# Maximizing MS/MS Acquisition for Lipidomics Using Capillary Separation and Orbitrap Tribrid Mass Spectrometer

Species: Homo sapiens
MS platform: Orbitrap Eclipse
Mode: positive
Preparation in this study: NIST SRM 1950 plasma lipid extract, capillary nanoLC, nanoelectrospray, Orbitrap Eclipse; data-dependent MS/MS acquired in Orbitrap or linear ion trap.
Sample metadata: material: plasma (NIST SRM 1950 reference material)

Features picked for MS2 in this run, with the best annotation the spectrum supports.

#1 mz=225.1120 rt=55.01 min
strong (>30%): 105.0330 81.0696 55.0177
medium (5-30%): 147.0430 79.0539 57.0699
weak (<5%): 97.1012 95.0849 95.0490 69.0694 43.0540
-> Composition C12H17O4+; not identified further.
Peak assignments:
55.0177 C3H3O+
57.0699 C4H9+
79.0539 C6H7+
81.0696 C6H9+
95.0849 C7H11+
97.1012 C7H13+
105.0330 C7H5O+
147.0430 C9H7O2+ loss of C3H10O2

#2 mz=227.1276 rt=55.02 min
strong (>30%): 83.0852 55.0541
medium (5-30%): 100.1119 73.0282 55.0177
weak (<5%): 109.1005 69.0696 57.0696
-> C12H19O4+; most likely C12H18O4 as [M+H]+. No structure assigned.
Peak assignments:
55.0177 C3H3O+
55.0541 C4H7+
73.0282 C3H5O2+
83.0852 C6H11+
Chance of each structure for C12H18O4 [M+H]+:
1,6-Bis(acryloyloxy)hexane, C=CC(=O)OCCCCCCOC(=O)C=C (49%)
(3-methyl-5-prop-2-enoyloxypentyl) prop-2-enoate, C=CC(=O)OCCC(C)CCOC(=O)C=C (7%)
2-prop-2-enoyloxyhexyl prop-2-enoate, C=CC(=O)OCC(CCCC)OC(=O)C=C (4%)
5-prop-2-enoyloxyhexyl prop-2-enoate, C=CC(=O)OCCCCC(C)OC(=O)C=C (4%)
none of these (36%)

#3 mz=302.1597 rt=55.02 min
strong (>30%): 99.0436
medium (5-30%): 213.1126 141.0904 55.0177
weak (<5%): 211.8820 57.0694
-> C14H24NO6+; most likely C14H20O6 as [M+NH4]+. No structure assigned.
Peak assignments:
55.0177 C3H3O+
57.0694 C4H9+
99.0436 C5H7O2+
141.0904 C8H13O2+

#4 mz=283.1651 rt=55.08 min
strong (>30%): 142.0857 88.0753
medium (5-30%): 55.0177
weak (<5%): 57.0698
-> Tentative composition C14H23N2O4+.
Peak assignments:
55.0177 C3H3O+
88.0753 C4H10NO+
142.0857 C7H12NO2+

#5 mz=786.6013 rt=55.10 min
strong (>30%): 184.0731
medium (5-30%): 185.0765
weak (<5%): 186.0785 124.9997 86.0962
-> Fragments are those of a phosphatidylcholine. Mass fits PC 36:2, C44H84NO8P, as [M+H]+.
Peak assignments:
86.0962 C5H12N+
184.0731 C5H15NO4P+

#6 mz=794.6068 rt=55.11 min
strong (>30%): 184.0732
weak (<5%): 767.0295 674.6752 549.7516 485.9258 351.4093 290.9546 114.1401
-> [M+H]+ of PC O-38:5, C46H84NO7P (rule-based lipid annotation).
Peak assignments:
184.0732 C5H15NO4P+

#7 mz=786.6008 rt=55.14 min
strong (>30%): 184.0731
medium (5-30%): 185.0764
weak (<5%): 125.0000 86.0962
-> [M+H]+ of PC 36:2, C44H84NO8P (rule-based lipid annotation).
Peak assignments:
184.0731 C5H15NO4P+

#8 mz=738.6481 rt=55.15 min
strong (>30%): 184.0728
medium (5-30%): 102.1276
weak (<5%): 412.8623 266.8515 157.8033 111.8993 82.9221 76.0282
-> Unassigned.

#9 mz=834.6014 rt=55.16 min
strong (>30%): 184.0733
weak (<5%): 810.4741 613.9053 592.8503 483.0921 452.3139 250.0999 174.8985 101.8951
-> phosphatidylcholine; PC 40:6; C48H84NO8P; [M+H]+.
Peak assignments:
184.0733 C5H15NO4P+

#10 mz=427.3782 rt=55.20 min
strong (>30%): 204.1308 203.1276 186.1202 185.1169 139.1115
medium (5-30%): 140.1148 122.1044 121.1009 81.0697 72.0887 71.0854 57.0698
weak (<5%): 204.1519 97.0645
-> C26H51O4+; most likely C26H50O4 as [M+H]+. No structure assigned. Class: Fatty Acyls.
Peak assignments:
57.0698 C4H9+
71.0854 C5H11+
81.0697 C6H9+
97.0645 C6H9O+
121.1009 C9H13+
139.1115 C9H15O+
185.1169 C10H17O3+
203.1276 C10H19O4+
Chance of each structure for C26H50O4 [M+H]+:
bis (2ethylhexyl) sebacate, CCCCC(CC)COC(=O)CCCCCCCCC(=O)OCC(CC)CCCC (10%)
Dioctyl sebacate, CCCCCCCCOC(=O)CCCCCCCCC(=O)OCCCCCCCC (10%)
bis(6-methylheptyl) decanedioate, CC(C)CCCCCOC(=O)CCCCCCCCC(=O)OCCCCCC(C)C (3%)
none of these (77%)

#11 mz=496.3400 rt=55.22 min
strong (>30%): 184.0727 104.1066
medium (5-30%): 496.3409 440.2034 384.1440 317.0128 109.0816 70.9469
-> Level 3: LPC 16:0 | C24H50NO7P | [M+H]+.
Peak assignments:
104.1066 C5H14NO+
184.0727 C5H15NO4P+
496.3409 C24H51NO7P+ (precursor)

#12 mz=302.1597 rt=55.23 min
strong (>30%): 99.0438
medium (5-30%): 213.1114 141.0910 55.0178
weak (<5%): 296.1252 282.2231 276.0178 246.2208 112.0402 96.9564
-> C14H24NO6+; most likely C14H20O6 as [M+NH4]+. No structure assigned.
Peak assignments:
55.0178 C3H3O+
99.0438 C5H7O2+
141.0910 C8H13O2+
213.1114 C11H17O4+ loss of C3H7NO2

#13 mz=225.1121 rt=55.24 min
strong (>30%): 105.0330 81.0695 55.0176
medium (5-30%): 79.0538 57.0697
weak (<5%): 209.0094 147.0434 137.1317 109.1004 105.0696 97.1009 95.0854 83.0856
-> Composition C12H17O4+; not identified further.
Peak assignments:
55.0176 C3H3O+
57.0697 C4H9+
79.0538 C6H7+
81.0695 C6H9+
95.0854 C7H11+
105.0330 C7H5O+
147.0434 C9H7O2+ loss of C3H10O2

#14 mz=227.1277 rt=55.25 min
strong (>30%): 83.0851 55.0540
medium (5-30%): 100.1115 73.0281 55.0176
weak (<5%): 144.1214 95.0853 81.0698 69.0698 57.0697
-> C12H19O4+; most likely C12H18O4 as [M+H]+. No structure assigned.
Peak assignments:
55.0176 C3H3O+
55.0540 C4H7+
73.0281 C3H5O2+
83.0851 C6H11+
Chance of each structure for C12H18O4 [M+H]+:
1,6-Bis(acryloyloxy)hexane, C=CC(=O)OCCCCCCOC(=O)C=C (49%)
(3-methyl-5-prop-2-enoyloxypentyl) prop-2-enoate, C=CC(=O)OCCC(C)CCOC(=O)C=C (7%)
2-prop-2-enoyloxyhexyl prop-2-enoate, C=CC(=O)OCC(CCCC)OC(=O)C=C (4%)
5-prop-2-enoyloxyhexyl prop-2-enoate, C=CC(=O)OCCCCC(C)OC(=O)C=C (4%)
none of these (36%)

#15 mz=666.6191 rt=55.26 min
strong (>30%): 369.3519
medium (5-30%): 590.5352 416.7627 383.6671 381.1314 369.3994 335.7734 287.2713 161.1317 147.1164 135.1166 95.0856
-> Lipid: CE 18:2 (C45H76O2, [M+NH4]+).
Peak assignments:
95.0856 C7H11+
135.1166 C10H15+
147.1164 C11H15+
161.1317 C12H17+
369.3519 C27H45+

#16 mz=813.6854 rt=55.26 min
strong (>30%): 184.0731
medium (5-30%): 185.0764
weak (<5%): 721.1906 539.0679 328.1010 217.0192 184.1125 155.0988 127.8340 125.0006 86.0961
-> sphingomyelin; SM 42:2;O2; C47H93N2O6P; [M+H]+.
Peak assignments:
184.0731 C5H15NO4P+

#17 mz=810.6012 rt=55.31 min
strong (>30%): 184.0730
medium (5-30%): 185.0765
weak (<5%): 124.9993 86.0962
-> Fragments are those of a phosphatidylcholine. Mass fits PC 38:4, C46H84NO8P, as [M+H]+.
Peak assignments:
184.0730 C5H15NO4P+

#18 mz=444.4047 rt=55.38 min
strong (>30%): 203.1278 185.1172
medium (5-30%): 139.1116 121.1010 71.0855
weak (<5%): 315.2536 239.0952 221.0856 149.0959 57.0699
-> C26H54NO4+; most likely C26H50O4 as [M+NH4]+. No structure assigned. Class: Fatty Acyls.
Peak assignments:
57.0699 C4H9+
71.0855 C5H11+
121.1010 C9H13+
139.1116 C9H15O+
185.1172 C10H17O3+
203.1278 C10H19O4+
Chance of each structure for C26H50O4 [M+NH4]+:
bis (2ethylhexyl) sebacate, CCCCC(CC)COC(=O)CCCCCCCCC(=O)OCC(CC)CCCC (22%)
Dioctyl sebacate, CCCCCCCCOC(=O)CCCCCCCCC(=O)OCCCCCCCC (8%)
none of these (70%)

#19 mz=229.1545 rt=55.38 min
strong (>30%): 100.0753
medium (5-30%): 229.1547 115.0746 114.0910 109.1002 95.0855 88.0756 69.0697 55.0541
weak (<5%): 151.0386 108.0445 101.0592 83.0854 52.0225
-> Tentative composition C11H21N2O3+.
Peak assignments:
55.0541 C4H7+
69.0697 C5H9+
83.0854 C6H11+
88.0756 C4H10NO+
95.0855 C7H11+
100.0753 C5H10NO+
108.0445 C6H6NO+
109.1002 C8H13+
114.0910 C6H12NO+
115.0746 C6H11O2+
229.1547 C11H21N2O3+ (precursor)

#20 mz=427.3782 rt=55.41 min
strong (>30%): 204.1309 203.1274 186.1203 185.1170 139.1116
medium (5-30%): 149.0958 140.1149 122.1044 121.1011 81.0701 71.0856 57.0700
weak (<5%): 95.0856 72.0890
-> C26H51O4+; most likely C26H50O4 as [M+H]+. No structure assigned. Class: Fatty Acyls.
Peak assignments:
57.0700 C4H9+
71.0856 C5H11+
81.0701 C6H9+
95.0856 C7H11+
121.1011 C9H13+
139.1116 C9H15O+
149.0958 C10H13O+
185.1170 C10H17O3+
203.1274 C10H19O4+
Chance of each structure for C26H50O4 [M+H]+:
bis (2ethylhexyl) sebacate, CCCCC(CC)COC(=O)CCCCCCCCC(=O)OCC(CC)CCCC (10%)
Dioctyl sebacate, CCCCCCCCOC(=O)CCCCCCCCC(=O)OCCCCCCCC (10%)
bis(6-methylheptyl) decanedioate, CC(C)CCCCCOC(=O)CCCCCCCCC(=O)OCCCCCC(C)C (3%)
none of these (77%)

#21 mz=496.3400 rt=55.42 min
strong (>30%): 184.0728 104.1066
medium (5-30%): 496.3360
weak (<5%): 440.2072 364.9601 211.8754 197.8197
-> LPC 16:0, C24H50NO7P, [M+H]+; lysophosphatidylcholine by its class-specific fragments.
Peak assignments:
104.1066 C5H14NO+
184.0728 C5H15NO4P+
496.3360 C24H51NO7P+ (precursor)

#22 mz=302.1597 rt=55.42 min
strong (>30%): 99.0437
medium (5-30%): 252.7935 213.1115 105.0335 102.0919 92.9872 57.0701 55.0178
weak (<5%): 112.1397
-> C14H24NO6+; most likely C14H20O6 as [M+NH4]+. No structure assigned.
Peak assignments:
55.0178 C3H3O+
57.0701 C4H9+
99.0437 C5H7O2+
105.0335 C7H5O+
213.1115 C11H17O4+ loss of C3H7NO2

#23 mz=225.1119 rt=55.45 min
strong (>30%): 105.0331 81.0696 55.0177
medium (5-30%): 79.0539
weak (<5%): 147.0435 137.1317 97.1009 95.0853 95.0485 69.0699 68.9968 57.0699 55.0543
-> Composition C12H17O4+; not identified further.
Peak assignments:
55.0177 C3H3O+
79.0539 C6H7+
81.0696 C6H9+
105.0331 C7H5O+
147.0435 C9H7O2+ loss of C3H10O2

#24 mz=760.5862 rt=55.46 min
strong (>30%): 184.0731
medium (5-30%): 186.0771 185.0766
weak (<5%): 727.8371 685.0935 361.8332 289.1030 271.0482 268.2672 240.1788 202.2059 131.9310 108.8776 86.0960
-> Fragments are those of a phosphatidylcholine. Mass fits PC 34:1, C42H82NO8P, as [M+H]+.
Peak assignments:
184.0731 C5H15NO4P+

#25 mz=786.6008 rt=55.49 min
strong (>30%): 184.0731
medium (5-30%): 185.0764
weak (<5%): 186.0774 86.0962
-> PC 36:2, C44H84NO8P, [M+H]+; phosphatidylcholine by its class-specific fragments.
Peak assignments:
184.0731 C5H15NO4P+

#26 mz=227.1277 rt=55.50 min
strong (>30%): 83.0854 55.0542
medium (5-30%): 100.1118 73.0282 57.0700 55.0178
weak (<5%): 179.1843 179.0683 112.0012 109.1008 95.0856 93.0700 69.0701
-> C12H19O4+; most likely C12H18O4 as [M+H]+. No structure assigned.
Peak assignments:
55.0178 C3H3O+
55.0542 C4H7+
57.0700 C4H9+
73.0282 C3H5O2+
83.0854 C6H11+
95.0856 C7H11+
Chance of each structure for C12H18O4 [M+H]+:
1,6-Bis(acryloyloxy)hexane, C=CC(=O)OCCCCCCOC(=O)C=C (49%)
(3-methyl-5-prop-2-enoyloxypentyl) prop-2-enoate, C=CC(=O)OCCC(C)CCOC(=O)C=C (7%)
2-prop-2-enoyloxyhexyl prop-2-enoate, C=CC(=O)OCC(CCCC)OC(=O)C=C (4%)
5-prop-2-enoyloxyhexyl prop-2-enoate, C=CC(=O)OCCCCC(C)OC(=O)C=C (4%)
none of these (36%)

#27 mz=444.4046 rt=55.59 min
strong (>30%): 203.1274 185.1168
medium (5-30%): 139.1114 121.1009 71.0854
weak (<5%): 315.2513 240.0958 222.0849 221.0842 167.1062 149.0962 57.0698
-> C26H54NO4+; most likely C26H50O4 as [M+NH4]+. No structure assigned. Class: Fatty Acyls.
Peak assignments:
57.0698 C4H9+
71.0854 C5H11+
121.1009 C9H13+
139.1114 C9H15O+
185.1168 C10H17O3+
203.1274 C10H19O4+
Chance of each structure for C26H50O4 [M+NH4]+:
bis (2ethylhexyl) sebacate, CCCCC(CC)COC(=O)CCCCCCCCC(=O)OCC(CC)CCCC (22%)
Dioctyl sebacate, CCCCCCCCOC(=O)CCCCCCCCC(=O)OCCCCCCCC (8%)
none of these (70%)

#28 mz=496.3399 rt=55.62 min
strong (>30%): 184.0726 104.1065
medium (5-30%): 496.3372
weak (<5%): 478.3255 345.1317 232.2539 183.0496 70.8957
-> Level 3: LPC 16:0 | C24H50NO7P | [M+H]+.
Peak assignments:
104.1065 C5H14NO+
184.0726 C5H15NO4P+
496.3372 C24H51NO7P+ (precursor)

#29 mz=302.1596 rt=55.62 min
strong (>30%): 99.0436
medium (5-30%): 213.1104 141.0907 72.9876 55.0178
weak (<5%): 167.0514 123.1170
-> C14H24NO6+; most likely C14H20O6 as [M+NH4]+. No structure assigned.
Peak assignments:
55.0178 C3H3O+
99.0436 C5H7O2+
123.1170 C9H15+
141.0907 C8H13O2+

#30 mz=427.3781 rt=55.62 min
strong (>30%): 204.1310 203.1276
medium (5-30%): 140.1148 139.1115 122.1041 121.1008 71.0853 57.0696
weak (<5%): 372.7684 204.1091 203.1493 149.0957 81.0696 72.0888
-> C26H51O4+; most likely C26H50O4 as [M+H]+. No structure assigned. Class: Fatty Acyls.
Peak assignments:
57.0696 C4H9+
71.0853 C5H11+
81.0696 C6H9+
121.1008 C9H13+
139.1115 C9H15O+
203.1276 C10H19O4+
Chance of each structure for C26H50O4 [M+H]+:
bis (2ethylhexyl) sebacate, CCCCC(CC)COC(=O)CCCCCCCCC(=O)OCC(CC)CCCC (30%)
Dioctyl sebacate, CCCCCCCCOC(=O)CCCCCCCCC(=O)OCCCCCCCC (18%)
bis(6-methylheptyl) decanedioate, CC(C)CCCCCOC(=O)CCCCCCCCC(=O)OCCCCCC(C)C (5%)
bis(2-ethylhexyl) 2-ethyloctanedioate, CCCCC(CC)COC(=O)CCCCCC(CC)C(=O)OCC(CC)CCCC (4%)
none of these (43%)

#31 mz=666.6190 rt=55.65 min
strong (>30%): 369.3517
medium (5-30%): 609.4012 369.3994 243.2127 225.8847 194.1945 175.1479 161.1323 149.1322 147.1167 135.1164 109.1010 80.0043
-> [M+NH4]+ of CE 18:2, C45H76O2 (rule-based lipid annotation).
Peak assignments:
109.1010 C8H13+
135.1164 C10H15+
147.1167 C11H15+
149.1322 C11H17+
161.1323 C12H17+
175.1479 C13H19+
369.3517 C27H45+

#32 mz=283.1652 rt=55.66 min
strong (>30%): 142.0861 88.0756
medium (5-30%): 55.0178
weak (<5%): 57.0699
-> Tentative composition C14H23N2O4+.
Peak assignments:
55.0178 C3H3O+
88.0756 C4H10NO+
142.0861 C7H12NO2+

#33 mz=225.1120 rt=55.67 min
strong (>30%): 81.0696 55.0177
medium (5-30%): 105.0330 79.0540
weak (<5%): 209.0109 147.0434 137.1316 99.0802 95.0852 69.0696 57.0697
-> Composition C12H17O4+; not identified further.
Peak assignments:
55.0177 C3H3O+
57.0697 C4H9+
79.0540 C6H7+
81.0696 C6H9+
105.0330 C7H5O+
147.0434 C9H7O2+ loss of C3H10O2
